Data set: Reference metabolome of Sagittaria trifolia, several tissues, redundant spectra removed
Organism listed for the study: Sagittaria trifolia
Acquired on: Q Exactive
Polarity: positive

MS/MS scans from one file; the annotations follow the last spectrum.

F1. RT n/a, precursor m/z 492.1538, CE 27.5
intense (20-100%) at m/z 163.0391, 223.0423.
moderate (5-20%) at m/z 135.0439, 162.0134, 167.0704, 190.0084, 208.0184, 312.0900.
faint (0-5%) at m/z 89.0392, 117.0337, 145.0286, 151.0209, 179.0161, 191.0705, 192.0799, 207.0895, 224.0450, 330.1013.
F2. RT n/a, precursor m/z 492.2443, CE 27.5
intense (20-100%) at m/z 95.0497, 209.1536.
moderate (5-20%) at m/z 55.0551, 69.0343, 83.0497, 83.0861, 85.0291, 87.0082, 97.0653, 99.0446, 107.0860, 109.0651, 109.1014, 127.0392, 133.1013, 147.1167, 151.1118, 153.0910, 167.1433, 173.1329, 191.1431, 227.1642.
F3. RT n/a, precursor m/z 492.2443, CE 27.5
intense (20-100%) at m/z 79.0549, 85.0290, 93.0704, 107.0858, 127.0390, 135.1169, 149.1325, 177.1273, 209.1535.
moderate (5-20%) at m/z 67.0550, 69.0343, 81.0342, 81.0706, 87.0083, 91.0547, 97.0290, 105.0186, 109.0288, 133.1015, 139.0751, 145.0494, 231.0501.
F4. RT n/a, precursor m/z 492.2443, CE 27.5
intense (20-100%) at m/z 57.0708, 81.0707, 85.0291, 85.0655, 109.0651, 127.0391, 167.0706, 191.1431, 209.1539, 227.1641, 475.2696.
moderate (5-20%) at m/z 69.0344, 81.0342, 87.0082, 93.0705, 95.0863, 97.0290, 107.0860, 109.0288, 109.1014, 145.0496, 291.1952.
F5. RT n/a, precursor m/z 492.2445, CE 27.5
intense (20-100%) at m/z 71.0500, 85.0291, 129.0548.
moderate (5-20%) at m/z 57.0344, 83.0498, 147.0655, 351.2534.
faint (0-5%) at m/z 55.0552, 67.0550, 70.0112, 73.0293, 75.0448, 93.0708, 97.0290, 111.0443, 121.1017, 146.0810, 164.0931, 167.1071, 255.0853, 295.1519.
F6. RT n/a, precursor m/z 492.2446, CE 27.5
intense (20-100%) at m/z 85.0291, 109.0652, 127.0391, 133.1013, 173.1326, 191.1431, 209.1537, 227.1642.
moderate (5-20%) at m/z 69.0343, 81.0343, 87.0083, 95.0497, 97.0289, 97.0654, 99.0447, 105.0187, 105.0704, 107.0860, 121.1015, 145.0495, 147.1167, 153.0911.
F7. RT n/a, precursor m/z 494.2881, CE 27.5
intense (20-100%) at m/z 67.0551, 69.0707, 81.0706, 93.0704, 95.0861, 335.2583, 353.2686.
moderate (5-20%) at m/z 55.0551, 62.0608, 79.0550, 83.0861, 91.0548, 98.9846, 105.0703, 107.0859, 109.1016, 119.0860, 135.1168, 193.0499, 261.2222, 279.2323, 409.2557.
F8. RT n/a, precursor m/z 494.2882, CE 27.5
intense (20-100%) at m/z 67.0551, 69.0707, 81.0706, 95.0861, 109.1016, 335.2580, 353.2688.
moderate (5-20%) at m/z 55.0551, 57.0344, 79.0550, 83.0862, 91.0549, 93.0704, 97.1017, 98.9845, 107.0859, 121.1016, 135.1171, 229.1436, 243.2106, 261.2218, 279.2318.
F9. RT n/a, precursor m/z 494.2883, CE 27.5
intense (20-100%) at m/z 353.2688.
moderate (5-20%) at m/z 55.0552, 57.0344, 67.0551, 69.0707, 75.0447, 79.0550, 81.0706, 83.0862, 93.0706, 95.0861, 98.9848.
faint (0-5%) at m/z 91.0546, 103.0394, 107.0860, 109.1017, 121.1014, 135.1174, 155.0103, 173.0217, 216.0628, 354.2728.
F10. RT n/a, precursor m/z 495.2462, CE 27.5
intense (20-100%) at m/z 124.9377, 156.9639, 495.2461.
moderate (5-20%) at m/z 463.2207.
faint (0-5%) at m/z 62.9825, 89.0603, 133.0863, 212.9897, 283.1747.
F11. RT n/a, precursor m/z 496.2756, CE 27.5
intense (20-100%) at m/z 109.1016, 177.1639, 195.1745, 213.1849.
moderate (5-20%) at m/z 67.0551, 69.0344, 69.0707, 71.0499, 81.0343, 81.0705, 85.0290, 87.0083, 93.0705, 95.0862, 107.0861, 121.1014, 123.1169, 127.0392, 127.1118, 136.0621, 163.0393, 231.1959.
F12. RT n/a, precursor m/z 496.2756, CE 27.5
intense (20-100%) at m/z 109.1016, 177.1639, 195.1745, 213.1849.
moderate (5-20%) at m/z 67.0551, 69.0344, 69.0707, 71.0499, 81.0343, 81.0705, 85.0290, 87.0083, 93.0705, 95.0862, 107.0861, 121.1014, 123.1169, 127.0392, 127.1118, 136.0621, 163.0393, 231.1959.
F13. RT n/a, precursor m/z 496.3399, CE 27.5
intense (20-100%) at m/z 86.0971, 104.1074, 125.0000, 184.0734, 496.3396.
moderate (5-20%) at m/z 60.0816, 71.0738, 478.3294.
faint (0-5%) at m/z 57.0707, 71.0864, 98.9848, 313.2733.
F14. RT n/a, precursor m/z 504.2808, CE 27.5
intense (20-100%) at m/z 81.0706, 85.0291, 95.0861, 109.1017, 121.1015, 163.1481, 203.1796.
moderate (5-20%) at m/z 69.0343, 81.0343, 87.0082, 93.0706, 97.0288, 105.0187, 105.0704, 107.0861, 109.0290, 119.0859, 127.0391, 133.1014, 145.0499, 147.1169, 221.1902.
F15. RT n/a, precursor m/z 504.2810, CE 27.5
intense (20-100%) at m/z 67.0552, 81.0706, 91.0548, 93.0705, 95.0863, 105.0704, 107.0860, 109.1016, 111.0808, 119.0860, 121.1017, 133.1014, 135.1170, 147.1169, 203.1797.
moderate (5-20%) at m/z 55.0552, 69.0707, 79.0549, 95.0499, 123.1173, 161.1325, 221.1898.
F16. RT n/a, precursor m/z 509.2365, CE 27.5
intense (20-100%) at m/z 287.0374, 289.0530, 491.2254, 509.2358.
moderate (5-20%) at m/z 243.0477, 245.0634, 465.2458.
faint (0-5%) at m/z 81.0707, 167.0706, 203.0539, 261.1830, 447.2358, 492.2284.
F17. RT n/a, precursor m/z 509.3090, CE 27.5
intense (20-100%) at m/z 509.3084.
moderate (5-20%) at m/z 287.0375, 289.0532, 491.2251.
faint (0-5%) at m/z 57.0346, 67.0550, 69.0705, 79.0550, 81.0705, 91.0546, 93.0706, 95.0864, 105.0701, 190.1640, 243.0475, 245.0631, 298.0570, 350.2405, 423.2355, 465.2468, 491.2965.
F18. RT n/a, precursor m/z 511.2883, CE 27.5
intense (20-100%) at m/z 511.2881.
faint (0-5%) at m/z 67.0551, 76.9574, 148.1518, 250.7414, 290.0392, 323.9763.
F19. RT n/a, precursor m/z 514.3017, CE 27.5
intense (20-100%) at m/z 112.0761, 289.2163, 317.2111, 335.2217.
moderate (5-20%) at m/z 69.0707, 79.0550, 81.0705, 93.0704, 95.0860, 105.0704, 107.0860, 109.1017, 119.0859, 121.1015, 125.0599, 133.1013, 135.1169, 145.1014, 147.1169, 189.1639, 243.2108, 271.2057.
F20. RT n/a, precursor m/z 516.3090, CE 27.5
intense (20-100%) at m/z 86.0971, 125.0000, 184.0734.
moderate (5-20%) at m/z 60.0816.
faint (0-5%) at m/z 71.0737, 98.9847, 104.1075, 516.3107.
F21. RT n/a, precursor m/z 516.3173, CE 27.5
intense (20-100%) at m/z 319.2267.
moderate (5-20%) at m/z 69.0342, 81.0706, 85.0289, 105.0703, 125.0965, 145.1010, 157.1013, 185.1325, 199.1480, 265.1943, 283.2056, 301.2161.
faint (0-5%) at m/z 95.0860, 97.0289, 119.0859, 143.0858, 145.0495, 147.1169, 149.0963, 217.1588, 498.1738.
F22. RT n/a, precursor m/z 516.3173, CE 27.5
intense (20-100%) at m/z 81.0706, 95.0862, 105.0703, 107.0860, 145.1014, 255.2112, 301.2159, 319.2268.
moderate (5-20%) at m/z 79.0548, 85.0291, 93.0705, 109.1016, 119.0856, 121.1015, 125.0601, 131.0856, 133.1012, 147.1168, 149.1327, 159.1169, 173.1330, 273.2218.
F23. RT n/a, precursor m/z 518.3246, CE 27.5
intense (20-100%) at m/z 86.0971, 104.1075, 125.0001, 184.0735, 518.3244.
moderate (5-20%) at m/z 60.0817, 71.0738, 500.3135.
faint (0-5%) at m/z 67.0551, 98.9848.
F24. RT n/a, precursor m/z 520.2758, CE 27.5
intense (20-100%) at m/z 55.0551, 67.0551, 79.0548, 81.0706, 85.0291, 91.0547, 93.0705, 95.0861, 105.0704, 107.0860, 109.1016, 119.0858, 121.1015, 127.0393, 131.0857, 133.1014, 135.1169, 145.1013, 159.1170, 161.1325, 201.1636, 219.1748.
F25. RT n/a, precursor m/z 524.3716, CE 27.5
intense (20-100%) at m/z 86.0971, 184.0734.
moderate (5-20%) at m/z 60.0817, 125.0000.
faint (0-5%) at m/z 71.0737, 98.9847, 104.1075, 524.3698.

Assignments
F1 (492.1538): No confident match or formula.
F2 (492.2443): C22H38NO11+; most likely C22H34O11 as [M+NH4]+. No structure assigned.
Peak formulas, by exact mass: 55.0551 C4H7+ | 69.0343 C4H5O+ | 83.0497 C5H7O+ | 83.0861 C6H11+ | 85.0291 C4H5O2+ | 87.0082 C3H3O3+ | 95.0497 C6H7O+ | 97.0653 C6H9O+ | 99.0446 C5H7O2+ | 107.0860 C8H11+ | 109.0651 C7H9O+ | 109.1014 C8H13+ | 127.0392 C6H7O3+ | 133.1013 C10H13+ | 147.1167 C11H15+ | 151.1118 C10H15O+ | 153.0910 C9H13O2+ | 167.1433 C11H19O+ | 173.1329 C13H17+ | 191.1431 C13H19O+ | 209.1536 C13H21O2+ | 227.1642 C13H23O3+
F3 (492.2443): C22H38NO11+; most likely C22H34O11 as [M+NH4]+. No structure assigned. Confidence 0.98.
Chance of each structure for C22H34O11 [M+NH4]+: CCC=CCC1C(CC(=O)OC)CCC1OC1OC(COC(=O)CC(=O)O)C(O)C(O)C1O (in silico), p=15% | none of these, p=85%
Peak formulas, by exact mass: 67.0550 C5H7+ | 69.0343 C4H5O+ | 79.0549 C6H7+ | 81.0342 C5H5O+ | 81.0706 C6H9+ | 85.0290 C4H5O2+ | 87.0083 C3H3O3+ | 91.0547 C7H7+ | 93.0704 C7H9+ | 97.0290 C5H5O2+ | 105.0186 C3H5O4+ | 107.0858 C8H11+ | 109.0288 C6H5O2+ | 127.0390 C6H7O3+ | 133.1015 C10H13+ | 135.1169 C10H15+ | 139.0751 C8H11O2+ | 145.0494 C6H9O4+ | 149.1325 C11H17+ | 177.1273 C12H17O+ | 209.1535 C13H21O2+ | 231.0501 C9H11O7+
F4 (492.2443): C22H38NO11+; most likely C22H34O11 as [M+NH4]+. No structure assigned.
Peak formulas, by exact mass: 57.0708 C4H9+ | 69.0344 C4H5O+ | 81.0342 C5H5O+ | 81.0707 C6H9+ | 85.0291 C4H5O2+ | 85.0655 C5H9O+ | 87.0082 C3H3O3+ | 93.0705 C7H9+ | 95.0863 C7H11+ | 97.0290 C5H5O2+ | 107.0860 C8H11+ | 109.0288 C6H5O2+ | 109.0651 C7H9O+ | 109.1014 C8H13+ | 127.0391 C6H7O3+ | 145.0496 C6H9O4+ | 167.0706 C9H11O3+ | 191.1431 C13H19O+ | 209.1539 C13H21O2+ | 227.1641 C13H23O3+ | 291.1952 C18H27O3+
F5 (492.2445): C22H38NO11+; most likely C22H34O11 as [M+NH4]+. No structure assigned. Class: Organooxygen compounds. Confidence 0.97.
Peak formulas, by exact mass: 57.0344 C3H5O+ | 71.0500 C4H7O+ | 83.0498 C5H7O+ | 85.0291 C4H5O2+ | 111.0443 C6H7O2+ | 121.1017 C9H13+ | 129.0548 C6H9O3+ | 147.0655 C6H11O4+ | 351.2534 C21H35O4+
F6 (492.2446): C22H38NO11+; most likely C22H34O11 as [M+NH4]+. No structure assigned. Confidence 0.98.
Peak formulas, by exact mass: 69.0343 C4H5O+ | 81.0343 C5H5O+ | 85.0291 C4H5O2+ | 87.0083 C3H3O3+ | 95.0497 C6H7O+ | 97.0289 C5H5O2+ | 97.0654 C6H9O+ | 99.0447 C5H7O2+ | 105.0187 C3H5O4+ | 105.0704 C8H9+ | 107.0860 C8H11+ | 109.0652 C7H9O+ | 121.1015 C9H13+ | 127.0391 C6H7O3+ | 133.1013 C10H13+ | 145.0495 C6H9O4+ | 147.1167 C11H15+ | 153.0911 C9H13O2+ | 173.1326 C13H17+ | 191.1431 C13H19O+ | 209.1537 C13H21O2+ | 227.1642 C13H23O3+
F7 (494.2881): Composition C23H45NO8P+; not identified further. Confidence 1.00.
Peak formulas, by exact mass: 55.0551 C4H7+ | 62.0608 C2H8NO+ | 67.0551 C5H7+ | 69.0707 C5H9+ | 79.0550 C6H7+ | 81.0706 C6H9+ | 83.0861 C6H11+ | 91.0548 C7H7+ | 93.0704 C7H9+ | 95.0861 C7H11+ | 98.9846 H4O4P+ | 105.0703 C8H9+ | 107.0859 C8H11+ | 109.1016 C8H13+ | 119.0860 C9H11+ | 135.1168 C10H15+ | 193.0499 C10H9O4+ | 261.2222 C18H29O+ | 279.2323 C18H31O2+ | 335.2583 C21H35O3+ | 353.2686 C21H37O4+
F8 (494.2882): Composition C23H45NO8P+; not identified further. Class: Glycerophospholipids. Confidence 0.99.
Peak formulas, by exact mass: 55.0551 C4H7+ | 57.0344 C3H5O+ | 67.0551 C5H7+ | 69.0707 C5H9+ | 79.0550 C6H7+ | 81.0706 C6H9+ | 83.0862 C6H11+ | 91.0549 C7H7+ | 93.0704 C7H9+ | 95.0861 C7H11+ | 97.1017 C7H13+ | 98.9845 H4O4P+ | 107.0859 C8H11+ | 109.1016 C8H13+ | 121.1016 C9H13+ | 135.1171 C10H15+ | 229.1436 C12H21O4+ | 243.2106 C18H27+ | 261.2218 C18H29O+ | 279.2318 C18H31O2+ | 335.2580 C21H35O3+ | 353.2688 C21H37O4+
F9 (494.2883): Composition C23H45NO8P+; not identified further. Confidence 1.00.
Peak formulas, by exact mass: 55.0552 C4H7+ | 57.0344 C3H5O+ | 67.0551 C5H7+ | 69.0707 C5H9+ | 75.0447 C3H7O2+ | 79.0550 C6H7+ | 81.0706 C6H9+ | 83.0862 C6H11+ | 93.0706 C7H9+ | 95.0861 C7H11+ | 98.9848 H4O4P+ | 103.0394 C4H7O3+ | 109.1017 C8H13+ | 353.2688 C21H37O4+
F10 (495.2462): Unknown.
F11 (496.2756): C22H42NO11+; most likely C22H38O11 as [M+NH4]+. No structure assigned.
Peak formulas, by exact mass: 67.0551 C5H7+ | 69.0344 C4H5O+ | 69.0707 C5H9+ | 71.0499 C4H7O+ | 81.0343 C5H5O+ | 81.0705 C6H9+ | 85.0290 C4H5O2+ | 87.0083 C3H3O3+ | 93.0705 C7H9+ | 95.0862 C7H11+ | 107.0861 C8H11+ | 109.1016 C8H13+ | 121.1014 C9H13+ | 123.1169 C9H15+ | 127.0392 C6H7O3+ | 127.1118 C8H15O+ | 163.0393 C9H7O3+ | 177.1639 C13H21+ | 195.1745 C13H23O+ | 213.1849 C13H25O2+ | 231.1959 C13H27O3+
F12 (496.2756): C22H42NO11+; most likely C22H38O11 as [M+NH4]+. No structure assigned. Confidence 0.97.
Peak formulas, by exact mass: 67.0551 C5H7+ | 69.0344 C4H5O+ | 69.0707 C5H9+ | 71.0499 C4H7O+ | 81.0343 C5H5O+ | 81.0705 C6H9+ | 85.0290 C4H5O2+ | 87.0083 C3H3O3+ | 93.0705 C7H9+ | 95.0862 C7H11+ | 107.0861 C8H11+ | 109.1016 C8H13+ | 121.1014 C9H13+ | 123.1169 C9H15+ | 127.0392 C6H7O3+ | 127.1118 C8H15O+ | 163.0393 C9H7O3+ | 177.1639 C13H21+ | 195.1745 C13H23O+ | 213.1849 C13H25O2+ | 231.1959 C13H27O3+
F13 (496.3399): Level 3: LPC 16:0 | C24H50NO7P | [M+H]+.
Peak formulas, by exact mass: 60.0816 C3H10N+ | 86.0971 C5H12N+ | 104.1074 C5H14NO+ | 125.0000 C2H6O4P+ | 184.0734 C5H15NO4P+ | 478.3294 C24H49NO6P+ | 496.3396 C24H51NO7P+ (precursor)
F14 (504.2808): C24H42NO10+; most likely C24H38O10 as [M+NH4]+. No structure assigned. Confidence 0.98.
Peak formulas, by exact mass: 69.0343 C4H5O+ | 81.0343 C5H5O+ | 81.0706 C6H9+ | 85.0291 C4H5O2+ | 87.0082 C3H3O3+ | 93.0706 C7H9+ | 95.0861 C7H11+ | 97.0288 C5H5O2+ | 105.0187 C3H5O4+ | 105.0704 C8H9+ | 107.0861 C8H11+ | 109.0290 C6H5O2+ | 109.1017 C8H13+ | 119.0859 C9H11+ | 121.1015 C9H13+ | 127.0391 C6H7O3+ | 133.1014 C10H13+ | 145.0499 C6H9O4+ | 147.1169 C11H15+ | 163.1481 C12H19+ | 203.1796 C15H23+ | 221.1902 C15H25O+
F15 (504.2810): C24H42NO10+; most likely C24H38O10 as [M+NH4]+. No structure assigned. Confidence 0.98.
Peak formulas, by exact mass: 55.0552 C4H7+ | 67.0552 C5H7+ | 69.0707 C5H9+ | 79.0549 C6H7+ | 81.0706 C6H9+ | 91.0548 C7H7+ | 93.0705 C7H9+ | 95.0499 C6H7O+ | 95.0863 C7H11+ | 105.0704 C8H9+ | 107.0860 C8H11+ | 109.1016 C8H13+ | 111.0808 C7H11O+ | 119.0860 C9H11+ | 121.1017 C9H13+ | 123.1173 C9H15+ | 133.1014 C10H13+ | 135.1170 C10H15+ | 147.1169 C11H15+ | 161.1325 C12H17+ | 203.1797 C15H23+ | 221.1898 C15H25O+
F16 (509.2365): C24H38NaO10+; most likely C24H38O10 as [M+Na]+. No structure assigned. Confidence 0.96.
Peak formulas, by exact mass: 243.0477 C8H12NaO7+ | 245.0634 C8H14NaO7+ | 287.0374 C9H12NaO9+ | 289.0530 C9H14NaO9+ | 447.2358 C23H36NaO7+ | 465.2458 C23H38NaO8+ | 491.2254 C24H36NaO9+ | 509.2358 C24H38NaO10+ (precursor)
F17 (509.3090): Unassigned.
F18 (511.2883): Unassigned.
F19 (514.3017): Composition C26H44NO9+; not identified further.
Peak formulas, by exact mass: 69.0707 C5H9+ | 79.0550 C6H7+ | 81.0705 C6H9+ | 93.0704 C7H9+ | 95.0860 C7H11+ | 105.0704 C8H9+ | 107.0860 C8H11+ | 109.1017 C8H13+ | 119.0859 C9H11+ | 121.1015 C9H13+ | 125.0599 C7H9O2+ | 133.1013 C10H13+ | 135.1169 C10H15+ | 145.1014 C11H13+ | 147.1169 C11H15+ | 189.1639 C14H21+ | 243.2108 C18H27+ | 271.2057 C19H27O+ | 289.2163 C19H29O2+ | 317.2111 C20H29O3+ | 335.2217 C20H31O4+
F20 (516.3090): Lipid: LPC 18:4 (C26H46NO7P, [M+H]+).
Peak formulas, by exact mass: 60.0816 C3H10N+ | 86.0971 C5H12N+ | 125.0000 C2H6O4P+ | 184.0734 C5H15NO4P+ | 516.3107 C26H47NO7P+ (precursor)
F21 (516.3173): C26H46NO9+; most likely C26H42O9 as [M+NH4]+. No structure assigned.
Peak formulas, by exact mass: 69.0342 C4H5O+ | 81.0706 C6H9+ | 85.0289 C4H5O2+ | 95.0860 C7H11+ | 97.0289 C5H5O2+ | 105.0703 C8H9+ | 119.0859 C9H11+ | 125.0965 C8H13O+ | 143.0858 C11H11+ | 145.1010 C11H13+ | 147.1169 C11H15+ | 149.0963 C10H13O+ | 157.1013 C12H13+ | 185.1325 C14H17+ | 199.1480 C15H19+ | 217.1588 C15H21O+ | 283.2056 C20H27O+ | 319.2267 C20H31O3+
F22 (516.3173): C26H46NO9+; most likely C26H42O9 as [M+NH4]+. No structure assigned.
Peak formulas, by exact mass: 79.0548 C6H7+ | 81.0706 C6H9+ | 85.0291 C4H5O2+ | 93.0705 C7H9+ | 95.0862 C7H11+ | 105.0703 C8H9+ | 107.0860 C8H11+ | 109.1016 C8H13+ | 119.0856 C9H11+ | 121.1015 C9H13+ | 125.0601 C7H9O2+ | 131.0856 C10H11+ | 133.1012 C10H13+ | 145.1014 C11H13+ | 147.1168 C11H15+ | 149.1327 C11H17+ | 159.1169 C12H15+ | 173.1330 C13H17+ | 255.2112 C19H27+ | 273.2218 C19H29O+ | 319.2268 C20H31O3+
F23 (518.3246): Level 3: LPC 18:3 | C26H48NO7P | [M+H]+. The chain is known only by its carbons and double bonds.
Peak formulas, by exact mass: 60.0817 C3H10N+ | 86.0971 C5H12N+ | 104.1075 C5H14NO+ | 125.0001 C2H6O4P+ | 184.0735 C5H15NO4P+ | 500.3135 C26H47NO6P+ | 518.3244 C26H49NO7P+ (precursor)
F24 (520.2758): C24H42NO11+; most likely C24H38O11 as [M+NH4]+. No structure assigned. Confidence 0.98.
Peak formulas, by exact mass: 55.0551 C4H7+ | 67.0551 C5H7+ | 79.0548 C6H7+ | 81.0706 C6H9+ | 85.0291 C4H5O2+ | 91.0547 C7H7+ | 93.0705 C7H9+ | 95.0861 C7H11+ | 105.0704 C8H9+ | 107.0860 C8H11+ | 109.1016 C8H13+ | 119.0858 C9H11+ | 121.1015 C9H13+ | 127.0393 C6H7O3+ | 131.0857 C10H11+ | 133.1014 C10H13+ | 135.1169 C10H15+ | 145.1013 C11H13+ | 159.1170 C12H15+ | 161.1325 C12H17+ | 201.1636 C15H21+ | 219.1748 C15H23O+
F25 (524.3716): Level 3: LPC 18:0 | C26H54NO7P | [M+H]+.
Peak formulas, by exact mass: 60.0817 C3H10N+ | 86.0971 C5H12N+ | 125.0000 C2H6O4P+ | 184.0734 C5H15NO4P+ | 524.3698 C26H55NO7P+ (precursor)
